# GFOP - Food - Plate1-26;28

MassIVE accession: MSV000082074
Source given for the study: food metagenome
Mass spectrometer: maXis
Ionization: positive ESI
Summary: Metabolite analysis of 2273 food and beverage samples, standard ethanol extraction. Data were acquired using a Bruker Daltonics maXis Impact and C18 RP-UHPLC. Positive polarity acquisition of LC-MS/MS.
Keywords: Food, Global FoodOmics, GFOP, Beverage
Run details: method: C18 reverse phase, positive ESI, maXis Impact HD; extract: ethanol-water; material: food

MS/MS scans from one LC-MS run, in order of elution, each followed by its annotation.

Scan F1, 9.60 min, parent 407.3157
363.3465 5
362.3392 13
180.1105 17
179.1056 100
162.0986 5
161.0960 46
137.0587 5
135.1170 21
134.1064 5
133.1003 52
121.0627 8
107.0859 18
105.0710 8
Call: C25H43O4+; most likely C25H42O4 as [M+H]+. No structure assigned.
Peak assignments: m/z 107.0859 C8H11+; m/z 133.1003 C10H13+; m/z 135.1170 C10H15+; m/z 137.0587 C8H9O2+; m/z 161.0960 C11H13O+; m/z 179.1056 C11H15O2+
Structure candidates for C25H42O4 [M+H]+, most likely first: CCCCCCCCCCCCCC(=O)OC1CC(C)(C)C2=CC(=O)OC2(C)C1 (in silico) (0.21); none of these (0.79)

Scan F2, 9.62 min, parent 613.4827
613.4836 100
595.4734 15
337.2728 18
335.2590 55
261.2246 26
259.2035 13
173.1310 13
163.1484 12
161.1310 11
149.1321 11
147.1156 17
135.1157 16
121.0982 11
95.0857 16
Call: C39H65O5+; most likely C39H64O5 as [M+H]+. No structure assigned.
Peak assignments: m/z 95.0857 C7H11+; m/z 135.1157 C10H15+; m/z 147.1156 C11H15+; m/z 149.1321 C11H17+; m/z 163.1484 C12H19+; m/z 173.1310 C13H17+; m/z 335.2590 C21H35O3+; m/z 337.2728 C21H37O3+; m/z 595.4734 C39H63O4+ loss of H2O; m/z 613.4836 precursor

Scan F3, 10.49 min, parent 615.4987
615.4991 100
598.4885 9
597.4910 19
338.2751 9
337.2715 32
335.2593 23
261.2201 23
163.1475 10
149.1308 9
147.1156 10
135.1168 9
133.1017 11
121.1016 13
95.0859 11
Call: C39H67O5+; most likely C39H66O5 as [M+H]+. No structure assigned.
Peak assignments: m/z 95.0859 C7H11+; m/z 121.1016 C9H13+; m/z 133.1017 C10H13+; m/z 135.1168 C10H15+; m/z 147.1156 C11H15+; m/z 163.1475 C12H19+; m/z 261.2201 C18H29O+; m/z 337.2715 C21H37O3+; m/z 615.4991 precursor

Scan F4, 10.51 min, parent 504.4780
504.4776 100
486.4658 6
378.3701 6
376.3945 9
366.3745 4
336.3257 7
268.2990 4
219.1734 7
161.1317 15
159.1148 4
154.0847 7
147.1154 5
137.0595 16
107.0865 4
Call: Best ion formula, uncertain: C33H62NO2+.
Peak assignments: m/z 137.0595 C8H9O2+; m/z 161.1317 C12H17+; m/z 219.1734 C15H23O+; m/z 268.2990 C18H38N+; m/z 336.3257 C22H42NO+ loss of C11H20O; m/z 376.3945 C26H50N+ loss of C7H12O2; m/z 378.3701 C25H48NO+ loss of C8H14O; m/z 486.4658 C33H60NO+ loss of H2O; m/z 504.4776 precursor

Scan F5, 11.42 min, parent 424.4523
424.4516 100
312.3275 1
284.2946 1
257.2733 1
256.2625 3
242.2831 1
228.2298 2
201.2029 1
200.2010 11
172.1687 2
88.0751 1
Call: C28H58NO+; most likely C28H57NO as [M+H]+. No structure assigned.
Peak assignments: m/z 88.0751 C4H10NO+; m/z 172.1687 C10H22NO+; m/z 200.2010 C12H26NO+; m/z 242.2831 C16H36N+ loss of C12H22O; m/z 256.2625 C16H34NO+ loss of C12H24; m/z 284.2946 C18H38NO+ loss of C10H20; m/z 424.4516 precursor
Structure candidates for C28H57NO [M+H]+, most likely first: N-hexadecyldodecanamide, CCCCCCCCCCCCCCCCNC(=O)CCCCCCCCCCC (0.46); N-dodecylhexadecanamide, CCCCCCCCCCCCCCCC(=O)NCCCCCCCCCCCC (0.14); N-octadecyldecanamide, CCCCCCCCCCCCCCCCCCNC(=O)CCCCCCCCC (0.07); N-octylicosanamide, CCCCCCCCCCCCCCCCCCCC(=O)NCCCCCCCC (0.04); N-tetradecyltetradecanamide, CCCCCCCCCCCCCCNC(=O)CCCCCCCCCCCCC (0.03); none of these (0.26)
